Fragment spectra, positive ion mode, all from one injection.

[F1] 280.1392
1) 216.1235 <100%> [C10H18NO4+ (loss of CH2O2 + H2O)]
2) 244.1190 <33%>
3) 198.1126 <30%> [C10H16NO3+ (loss of CH6O4)]
4) 262.1285 <28%> [C11H20NO6+ (loss of H2O)]
5) 161.0686 <14%>
6) 114.0909 <12%> [C6H12NO+]
7) 150.0901 <10%>
8) 130.0863 <9%> [C6H12NO2+]
9) 196.0970 <9%> [C10H14NO3+ (loss of CH8O4)]
10) 97.0291 <7%> [C5H5O2+]
11) 126.0911 <7%> [C7H12NO+]
12) 143.0583 <7%>
13) 217.1266 <7%>
14) 180.1035 <7%>
15) 84.0808 <7%> [C5H10N+]
16) 154.0872 <6%>
17) 130.0492 <6%> [C5H8NO3+]
18) 127.0387 <5%> [C6H7O3+]
Ion C11H22NO7+, likely [M+H]+ of C11H21NO7; structure open. Likely class: Carboxylic acids and derivatives. (p = 0.99). RT 19 s.
Structure candidates for C11H21NO7 [M+H]+, most likely first: 0.22 CC(C)C(NCC(=O)C(O)C(O)C(O)CO)C(=O)O; 0.20 N-(1-Deoxy-1-fructosyl)valine, CC(C)C(NCC1(O)OC(CO)C(O)C1O)C(=O)O; 0.19 N-(1-deoxy-fructopyranos-1-yl)-valine betaine, CC(C)C(NCC1(O)OCC(O)C(O)C1O)C(=O)O; 0.08 CC(C)C(NC(C=O)C(O)C(O)C(O)CO)C(=O)O; 0.31 other

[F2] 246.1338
1) 200.1280 <100%> [C10H18NO3+ (loss of CH2O2)]
2) 131.0570 <45%>
3) 87.0319 <29%>
4) 182.1176 <25%> [C10H16NO2+ (loss of CH2O2 + H2O)]
5) 128.1069 <13%> [C7H14NO+]
6) 228.1241 <8%>
7) 144.0660 <7%> [C6H10NO3+]
8) 201.1297 <7%>
9) 98.0965 <7%> [C6H12N+]
10) 126.0529 <7%>
11) 114.0557 <6%> [C5H8NO2+]
12) 86.0951 <6%>
13) 85.0289 <5%> [C4H5O2+]
14) 132.1014 <5%> [C6H14NO2+]
15) 158.0807 <5%> [C7H12NO3+ (loss of C4H8O2)]
16) 156.1022 <4%> [C8H14NO2+ (loss of C3H6O3)]
17) 186.1131 <4%> [C9H16NO3+ (loss of C2H4O2)]
18) 98.9831 <4%>
The ion is C11H20NO5+. Likely class: Carboxylic acids and derivatives. (p = 0.99). RT 26 s.
Structure candidates for C11H19NO5 [M+H]+, most likely first: 0.12 CC(C)CC(C(=O)O)N1CC(O)CC1C(=O)O; 0.88 other

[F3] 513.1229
1) 181.0496 <100%> [C9H9O4+]
2) 153.0181 <12%> [C7H5O4+]
3) 182.0525 <11%>
4) 153.0531 <3%>
5) 171.0282 <2%>
The ion is C22H25O14+. Likely class: Tannins. (p = 0.99). RT 160 s.

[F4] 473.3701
1) 473.3699 <100%> [C24H49N4O5+ (precursor)]
2) 172.1332 <79%> [C9H18NO2+]
3) 154.1226 <26%> [C9H16NO+]
4) 455.3603 <21%> [C24H47N4O4+ (loss of H2O)]
5) 243.2069 <17%> [C13H27N2O2+]
6) 359.3005 <10%> [C18H39N4O3+]
7) 173.1367 <8%>
8) 456.3621 <7%>
9) 285.2173 <6%> [C15H29N2O3+]
10) 171.1492 <5%> [C9H19N2O+]
11) 126.0918 <4%> [C7H12NO+]
12) 155.1259 <3%>
13) 244.2105 <3%>
14) 225.1967 <3%>
15) 360.3054 <3%>
16) 341.2918 <3%>
17) 342.2774 <2%>
18) 112.1133 <2%>
Ion C24H49N4O5+, likely [M+H]+ of C24H48N4O5; structure open. Likely class: Fatty Acyls. (p = 0.91). RT 182 s.

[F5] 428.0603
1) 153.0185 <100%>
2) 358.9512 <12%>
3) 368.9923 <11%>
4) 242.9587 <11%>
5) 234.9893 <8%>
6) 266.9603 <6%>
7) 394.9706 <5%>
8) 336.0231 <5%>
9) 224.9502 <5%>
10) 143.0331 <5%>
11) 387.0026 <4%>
Unassigned. RT 182 s.

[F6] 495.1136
1) 181.0498 <100%> [C9H9O4+]
2) 182.0531 <12%>
3) 153.0182 <12%> [C7H5O4+]
4) 153.0548 <4%>
5) 154.0228 <2%>
The ion is C22H23O13+. (p = 0.98). RT 159 s.

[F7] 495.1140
1) 181.0497 <100%> [C9H9O4+]
2) 153.0182 <11%> [C7H5O4+]
3) 182.0528 <11%>
4) 153.0546 <3%>
5) 171.0659 <2%>
The ion is C22H23O13+. (p = 0.98). RT 120 s.

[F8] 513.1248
1) 181.0497 <100%> [C9H9O4+]
2) 153.0185 <13%> [C7H5O4+]
3) 182.0525 <12%>
4) 171.0294 <3%>
5) 153.0554 <2%>
The ion is C22H25O14+. Likely class: Tannins. (p = 0.99). RT 123 s.

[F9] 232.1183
1) 186.1129 <100%> [C9H16NO3+ (loss of CH2O2)]
2) 131.0570 <36%>
3) 87.0322 <35%>
4) 168.1031 <32%>
5) 114.0904 <12%> [C6H12NO+]
6) 118.0880 <11%>
7) 214.1069 <11%> [C10H16NO4+ (loss of H2O)]
8) 187.1151 <9%>
9) 84.0821 <7%>
10) 85.0283 <6%> [C4H5O2+]
11) 204.1218 <6%>
12) 126.0937 <6%>
13) 72.0806 <5%> [C4H10N+]
14) 84.0432 <5%>
15) 108.0817 <4%>
16) 150.0910 <4%> [C9H12NO+ (loss of CH6O4)]
The ion is C10H18NO5+. Likely class: Carboxylic acids and derivatives. (p = 0.99). RT 20 s.
Structure candidates for C10H19NO6 [M+H-H2O]+, most likely first: 0.14 CC(C)C(NCC(=O)C(O)C(O)CO)C(=O)O; 0.04 CC(C)C(NCC1(O)OCC(O)C1O)C(=O)O (in silico); 0.82 other

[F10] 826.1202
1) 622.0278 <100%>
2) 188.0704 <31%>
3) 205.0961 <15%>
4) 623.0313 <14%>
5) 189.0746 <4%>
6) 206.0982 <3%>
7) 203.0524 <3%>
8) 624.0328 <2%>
Unassigned. RT 61 s.

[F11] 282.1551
1) 85.0281 <100%> [C4H5O2+]
2) 127.0383 <76%> [C6H7O3+]
3) 145.0487 <74%> [C6H9O4+]
4) 161.0457 <54%>
5) 97.0280 <48%> [C5H5O2+]
6) 237.0279 <34%>
7) 170.0498 <27%>
8) 109.0284 <24%> [C6H5O2+]
9) 98.9739 <24%>
10) 177.0415 <22%>
11) 219.0177 <21%>
12) 159.0314 <20%>
13) 116.9846 <18%>
14) 234.1115 <17%>
15) 177.0056 <17%>
16) 128.9870 <16%>
17) 141.0222 <15%>
18) 110.9758 <14%>
Ion C11H24NO7+, likely [M+NH4]+ of C11H20O7; structure open. (p = 0.96). RT 41 s.
Structure candidates for C11H20O7 [M+NH4]+, most likely first: 0.11 CC(C)CC(=O)OC1OC(CO)C(O)C(O)C1O; 0.89 other

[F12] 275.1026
1) 170.0598 <100%> [C11H8NO+]
2) 142.0651 <13%> [C10H8N+]
3) 202.0847 <13%>
4) 171.0601 <9%>
5) 137.0615 <5%>
Ion C14H15N2O4+, likely [M+H]+ of C14H14N2O4; structure open. Likely class: Harmala alkaloids. (p = 0.98). RT 146 s.
Structure candidates for C14H14N2O4 [M+H]+, most likely first: 0.19 COC(=O)C1NC(C(=O)O)Cc2c1[nH]c1ccccc21 (in silico); 0.81 other

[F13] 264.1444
1) 200.1283 <100%> [C10H18NO3+ (loss of CH2O2 + H2O)]
2) 131.0575 <23%>
3) 182.1182 <16%> [C10H16NO2+ (loss of CH6O4)]
4) 128.1068 <11%> [C7H14NO+]
5) 228.1229 <11%> [C11H18NO4+ (loss of 2 H2O)]
6) 246.1338 <10%> [C11H20NO5+ (loss of H2O)]
7) 87.0318 <9%>
8) 201.1316 <8%>
9) 86.0966 <6%> [C5H12N+]
10) 98.0960 <5%> [C6H12N+]
11) 218.1382 <5%> [C10H20NO4+ (loss of CH2O2)]
12) 144.0651 <4%>
13) 126.0551 <3%> [C6H8NO2+]
14) 114.0550 <3%>
15) 140.1071 <3%> [C8H14NO+]
16) 190.0715 <2%>
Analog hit: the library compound | CC(C)(C)C(N)C(=O)OCC(=O)C(O)C(O)C(O)CO | [M+H]+ | delta -30.0106 | -CH2O. 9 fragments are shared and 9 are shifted. Ion C11H22NO6+, neutral C11H21NO6. The link is tentative. RT 24 s.

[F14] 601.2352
1) 147.0650 <100%> [C6H11O4+]
2) 193.0713 <80%> [C7H13O6+]
3) 129.0546 <45%> [C6H9O3+]
4) 157.0494 <40%> [C7H9O4+]
5) 127.0385 <39%> [C6H7O3+]
6) 145.0492 <34%> [C6H9O4+]
7) 319.1029 <31%> [C13H19O9+]
8) 175.0599 <30%> [C7H11O5+]
9) 301.0917 <27%> [C13H17O8+]
10) 337.1115 <25%>
11) 139.0389 <25%> [C7H7O3+]
12) 111.0435 <15%> [C6H7O2+]
13) 97.0286 <15%> [C5H5O2+]
14) 273.0963 <12%> [C12H17O7+]
15) 109.0272 <11%>
16) 421.1713 <7%> [C18H29O11+]
17) 194.0744 <6%>
18) 229.1066 <6%> [C11H17O5+]
The ion is C24H41O17+. (p = 0.99). RT 63 s.

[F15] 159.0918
1) 130.0651 <100%> [C9H8N+ (loss of CH3N)]
2) 117.0569 <80%> [C8H7N+•]
3) 132.0810 <74%> [C9H10N+ (loss of HCN)]
4) 115.0540 <62%> [C9H7+ (loss of CH4N2)]
5) 142.0642 <38%> [C10H8N+ (loss of NH3)]
6) 159.0903 <16%> [C10H11N2+ (precursor)]
7) 131.0688 <13%>
8) 116.0504 <10%> [C8H6N+ (loss of C2H5N)]
9) 118.0624 <10%>
10) 140.0477 <10%>
11) 143.0724 <9%>
12) 105.0687 <9%>
13) 133.0854 <8%>
14) 132.0563 <7%>
15) 103.0529 <5%>
16) 119.0668 <4%>
Ion C10H11N2+, likely [M+H]+ of C10H10N2; structure open. Likely class: Indoles and derivatives. (p = 0.94). RT 57 s.
Structure candidates for C10H10N2 [M+H]+, most likely first: 0.39 1,2,3,4-tetrahydropyrrolo[2,3-b]indole, c1ccc2c3c([nH]c2c1)NCC3; 0.10 3-(aziridin-2-yl)-1H-indole, c1ccc2c(C3CN3)c[nH]c2c1; 0.06 2-(1H-indol-3-yl)ethanimine, N=CCc1c[nH]c2ccccc12; 0.45 other

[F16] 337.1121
1) 175.0596 <100%> [C7H11O5+]
2) 85.0285 <98%> [C4H5O2+]
3) 111.0442 <74%> [C6H7O2+]
4) 139.0388 <69%> [C7H7O3+]
5) 127.0395 <68%> [C6H7O3+]
6) 145.0491 <66%> [C6H9O4+]
7) 130.0494 <43%>
8) 129.0544 <38%> [C6H9O3+]
9) 97.0290 <36%> [C5H5O2+]
10) 157.0497 <24%> [C7H9O4+]
11) 109.0284 <22%> [C6H5O2+]
12) 163.0603 <14%> [C6H11O5+]
13) 115.0384 <10%> [C5H7O3+]
14) 83.0491 <10%> [C5H7O+]
15) 121.0284 <9%> [C7H5O2+]
16) 84.0439 <9%>
17) 69.0337 <9%> [C4H5O+]
18) 99.0447 <9%> [C5H7O2+]
The ion is C13H21O10+. (p = 1.00). RT 20 s.

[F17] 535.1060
1) 535.1058 <100%> [C22H24NaO14+ (precursor)]
2) 181.0498 <71%> [C9H9O4+]
3) 365.0839 <19%> [C15H18NaO9+]
4) 153.0187 <18%> [C7H5O4+]
5) 182.0542 <9%>
6) 337.0542 <8%> [C15H13O9+]
7) 343.1047 <7%>
8) 155.0716 <6%>
9) 140.0480 <6%>
10) 244.9967 <5%>
11) 315.0405 <4%>
12) 226.9848 <4%>
13) 439.0216 <4%>
14) 347.0751 <3%> [C17H15O8+]
15) 421.0462 <3%>
16) 199.0612 <3%>
17) 291.0400 <3%>
18) 425.0369 <3%>
Ion C22H24NaO14+, likely [M+Na]+ of C22H24O14; structure open. Likely class: Tannins. (p = 0.96). RT 160 s.
Structure candidates for C22H24O14 [M+Na]+, most likely first: 0.14 COc1cc(C(=O)OC2OC(COC(=O)c3cc(O)c(O)c(O)c3)C(O)C(O)C2O)cc(OC)c1O (in silico); 0.04 COc1cc(C(=O)OCC2OC(OC(=O)c3cc(O)c(O)c(O)c3)C(O)C(O)C2O)cc(OC)c1O; 0.03 COc1cc(C(=O)OCC2OC(O)C(O)C(OC(=O)c3cc(O)c(O)c(O)c3)C2O)cc(OC)c1O (in silico); 0.79 other

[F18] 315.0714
1) 153.0186 <100%> [C7H5O4+]
2) 149.0591 <73%> [C9H9O2+]
3) 105.0335 <24%> [C7H5O+]
4) 139.0380 <20%> [C7H7O3+]
5) 127.0387 <8%> [C6H7O3+]
6) 121.0271 <8%>
7) 143.0327 <7%>
8) 154.0200 <6%>
9) 150.0589 <6%>
10) 106.0354 <5%>
11) 155.0258 <5%>
12) 107.0101 <4%>
The ion is C13H15O9+. (p = 0.90). RT 85 s.

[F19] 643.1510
1) 319.0452 <100%> [C15H11O8+]
2) 481.0994 <31%>
3) 317.0649 <19%> [C16H13O7+]
4) 320.0488 <18%>
5) 153.0181 <12%> [C7H5O4+]
6) 482.1028 <7%>
7) 181.0506 <5%>
8) 361.0563 <3%>
9) 145.0478 <3%>
10) 318.0691 <3%>
11) 321.0528 <2%>
12) 85.0282 <2%>
Myricetin 3,3'-digalactoside, O=c1c(OC2OC(CO)C(O)C(O)C2O)c(-c2cc(O)c(O)c(OC3OC(CO)C(O)C(O)C3O)c2)oc2cc(O)cc(O)c12 or a close isomer (C27H30O18, [M+H]+). Likely class: Flavonoids. (p = 0.91). RT 204 s.

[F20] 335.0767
1) 183.0293 <100%> [C8H7O5+]
2) 257.0446 <96%> [C14H9O5+ (loss of C2H6O3)]
3) 261.0764 <78%> [C14H13O5+ (loss of C2H2O3)]
4) 123.0435 <76%> [C7H7O2+]
5) 179.0347 <54%> [C9H7O4+]
6) 229.0500 <43%> [C13H9O4+]
7) 168.0050 <38%> [C7H4O5+•]
8) 274.0476 <30%> [C14H10O6+•]
9) 289.0717 <25%>
10) 245.0446 <16%> [C13H9O5+ (loss of C3H6O3)]
11) 182.0212 <15%> [C8H6O5+•]
12) 186.0164 <14%> [C7H6O6+•]
13) 258.0487 <12%>
14) 246.0512 <10%> [C13H10O5+•]
15) 228.0415 <10%> [C13H8O4+•]
16) 262.0781 <10%>
17) 302.0415 <10%>
18) 161.0234 <7%> [C9H5O3+]
The ion is C16H15O8+. (p = 1.00). RT 175 s.

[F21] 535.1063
1) 535.1047 <100%> [C22H24NaO14+ (precursor)]
2) 181.0494 <57%> [C9H9O4+]
3) 153.0184 <34%> [C7H5O4+]
4) 337.0546 <14%> [C15H13O9+]
5) 365.0824 <10%>
6) 407.0237 <6%> [C17H11O12+]
7) 343.0989 <5%>
8) 338.0605 <4%>
9) 435.0603 <4%>
10) 171.0281 <4%> [C7H7O5+]
11) 187.1843 <4%>
12) 305.0649 <4%> [C15H13O7+]
13) 182.0548 <3%>
14) 321.0846 <3%>
15) 343.0329 <3%>
16) 315.0692 <3%> [C11H16NaO9+]
17) 273.0266 <3%>
18) 315.0436 <3%>
Ion C22H24NaO14+, likely [M+Na]+ of C22H24O14; structure open. Likely class: Tannins. (p = 0.96). RT 121 s.
Structure candidates for C22H24O14 [M+Na]+, most likely first: 0.14 COc1cc(C(=O)OC2OC(COC(=O)c3cc(O)c(O)c(O)c3)C(O)C(O)C2O)cc(OC)c1O (in silico); 0.04 COc1cc(C(=O)OCC2OC(OC(=O)c3cc(O)c(O)c(O)c3)C(O)C(O)C2O)cc(OC)c1O; 0.03 COc1cc(C(=O)OCC2OC(O)C(O)C(OC(=O)c3cc(O)c(O)c(O)c3)C2O)cc(OC)c1O (in silico); 0.79 other

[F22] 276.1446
1) 230.1388 <100%> [C11H20NO4+ (loss of CH2O2)]
2) 212.1284 <33%> [C11H18NO3+ (loss of CH2O2 + H2O)]
3) 258.1347 <26%>
4) 161.0678 <24%>
5) 276.1443 <15%> [C12H22NO6+ (precursor)]
6) 128.1066 <15%> [C7H14NO+]
7) 143.0579 <14%>
8) 87.0306 <12%>
9) 112.0392 <12%> [C5H6NO2+]
10) 86.0963 <9%> [C5H12N+]
11) 231.1422 <9%>
12) 164.1061 <8%> [C10H14NO+]
13) 210.1109 <8%>
14) 97.0289 <8%> [C5H5O2+]
15) 98.0964 <8%> [C6H12N+]
16) 168.1011 <8%> [C9H14NO2+]
17) 127.0392 <7%> [C6H7O3+]
18) 156.0640 <7%>
The ion is C12H22NO6+. (p = 1.00). RT 23 s.

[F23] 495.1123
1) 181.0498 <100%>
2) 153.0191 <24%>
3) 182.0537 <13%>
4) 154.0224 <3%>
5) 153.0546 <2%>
No confident match or formula. RT 118 s.

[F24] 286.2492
1) 156.1384 <100%> [C9H18NO+]
2) 171.1492 <16%> [C9H19N2O+]
3) 100.0758 <15%> [C5H10NO+]
4) 155.1544 <11%> [C9H19N2+]
5) 157.1413 <9%>
6) 72.0812 <8%> [C4H10N+]
7) 269.2227 <8%> [C15H29N2O2+ (loss of NH3)]
8) 99.0805 <7%> [C6H11O+]
9) 286.2491 <7%> [C15H32N3O2+ (precursor)]
10) 154.1226 <5%> [C9H16NO+]
11) 188.1758 <4%>
12) 226.2280 <3%>
13) 112.1118 <3%>
14) 114.0911 <3%>
15) 227.2120 <2%>
The ion is C15H32N3O2+. (p = 1.00). RT 200 s.

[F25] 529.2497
1) 145.0495 <100%> [C6H9O4+]
2) 127.0388 <36%> [C6H7O3+]
3) 163.0603 <36%> [C6H11O5+]
4) 85.0285 <28%> [C4H5O2+]
5) 229.1074 <10%> [C11H17O5+]
6) 97.0285 <9%> [C5H5O2+]
7) 247.1177 <8%> [C11H19O6+]
8) 146.0529 <7%>
9) 103.0753 <6%> [C5H11O2+]
10) 265.1283 <6%> [C11H21O7+]
11) 217.1071 <6%> [C10H17O5+]
12) 109.0282 <5%> [C6H5O2+]
13) 91.0391 <4%> [C3H7O3+]
14) 211.0967 <4%>
15) 99.0442 <3%>
16) 115.0389 <3%>
17) 128.0423 <3%>
18) 164.0636 <3%>
The ion is C22H41O14+. (p = 0.97). RT 39 s.

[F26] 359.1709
1) 197.1177 <100%> [C11H17O3+]
2) 179.1068 <87%> [C11H15O2+]
3) 135.1175 <34%> [C10H15+]
4) 133.1009 <28%> [C10H13+]
5) 161.0961 <18%> [C11H13O+]
6) 107.0857 <17%> [C8H11+]
7) 198.1209 <9%>
8) 180.1100 <6%>
9) 85.0286 <5%> [C4H5O2+]
10) 127.0394 <5%> [C6H7O3+]
11) 119.0857 <4%>
12) 97.0277 <3%>
13) 162.0993 <3%>
14) 145.0512 <3%>
15) 93.0704 <3%>
16) 151.1129 <3%>
17) 136.1177 <2%>
18) 105.0683 <2%>
Ion C17H27O8+, likely [M+H]+ of C17H26O8; structure open. (p = 0.99). RT 194 s.
Structure candidates for C17H26O8 [M+H]+, most likely first: 0.49 CC1(C)CC(OC2OC(CO)C(O)C(O)C2O)CC2(C)OC(=O)C=C12; 0.51 other

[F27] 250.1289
1) 186.1125 <100%> [C9H16NO3+ (loss of CH2O2 + H2O)]
2) 168.1024 <26%> [C9H14NO2+ (loss of CH6O4)]
3) 131.0576 <19%>
4) 232.1186 <12%> [C10H18NO5+ (loss of H2O)]
5) 214.1077 <11%> [C10H16NO4+ (loss of 2 H2O)]
6) 87.0320 <9%>
7) 114.0908 <9%> [C6H12NO+]
8) 187.1156 <8%>
9) 204.1224 <5%> [C9H18NO4+ (loss of CH2O2)]
10) 84.0810 <5%> [C5H10N+]
11) 126.0916 <3%>
12) 72.0811 <3%>
13) 150.0913 <3%>
14) 86.0966 <2%>
Ion C10H20NO6+, likely [M+H]+ of C10H19NO6; structure open. Likely class: Carboxylic acids and derivatives. (p = 0.99). RT 19 s.
Structure candidates for C10H19NO6 [M+H]+, most likely first: 0.30 CC(C)C(NCC(=O)C(O)C(O)CO)C(=O)O; 0.08 O=C(O)CCCCNCC1(O)OCC(O)C1O; 0.62 other

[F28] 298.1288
1) 234.1125 <100%> [C13H16NO3+ (loss of CH2O2 + H2O)]
2) 120.0806 <52%> [C8H10N+]
3) 132.0802 <40%> [C9H10N+]
4) 131.0567 <33%>
5) 144.0797 <26%> [C10H10N+]
6) 262.1076 <25%> [C14H16NO4+ (loss of 2 H2O)]
7) 216.1024 <21%> [C13H14NO2+ (loss of CH6O4)]
8) 280.1183 <19%> [C14H18NO5+ (loss of H2O)]
9) 162.0914 <16%> [C10H12NO+]
10) 130.0648 <12%> [C9H8N+]
11) 105.0701 <11%> [C8H9+]
12) 235.1155 <11%>
13) 87.0314 <10%>
14) 156.0818 <9%>
15) 103.0544 <9%> [C8H7+]
16) 134.0944 <9%>
17) 198.0912 <8%> [C13H12NO+]
18) 91.0547 <6%> [C7H7+]
Ion C14H20NO6+, likely [M+H]+ of C14H19NO6; structure open. Likely class: Carboxylic acids and derivatives. (p = 0.99). RT 35 s.
Structure candidates for C14H19NO6 [M+H]+, most likely first: 0.28 O=C(O)C(Cc1ccccc1)NCC1(O)OCC(O)C1O; 0.05 O=CC(NC(Cc1ccccc1)C(=O)O)C(O)C(O)CO (in silico); 0.03 O=C(O)C(Cc1ccccc1)N=CC(O)C(O)C(O)CO (in silico); 0.64 other

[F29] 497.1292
1) 289.0708 <100%> [C15H13O6+]
2) 183.0287 <68%> [C8H7O5+]
3) 261.0763 <62%> [C14H13O5+]
4) 335.0756 <45%> [C16H15O8+]
5) 257.0450 <36%>
6) 179.0345 <35%> [C9H7O4+]
7) 317.0661 <35%> [C16H13O7+]
8) 123.0443 <22%> [C7H7O2+]
9) 225.0396 <22%> [C10H9O6+]
10) 290.0745 <17%>
11) 274.0471 <14%>
12) 262.0798 <11%>
13) 336.0804 <10%>
14) 258.0485 <8%>
15) 197.0442 <8%> [C9H9O5+]
16) 180.0392 <6%>
17) 318.0693 <6%>
18) 184.0324 <5%>
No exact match. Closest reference: Taxifolin-3-glucoside, O=C1c2c(O)cc(O)cc2OC(c2ccc(O)c(O)c2)C1OC1OC(CO)C(O)C(O)C1O ([M+H]+ 467.1184), shifted by +30.0106 (+CH2O). (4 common, 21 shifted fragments) That gives C22H24O13 ([M+H]+). The formula is firmer than the structure. RT 174 s.

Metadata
Source given for the study: food metagenome
Instrument: maXis
Material: marigold
Method: dilution 1x
Dataset: GFOP - subsets - Qemistree
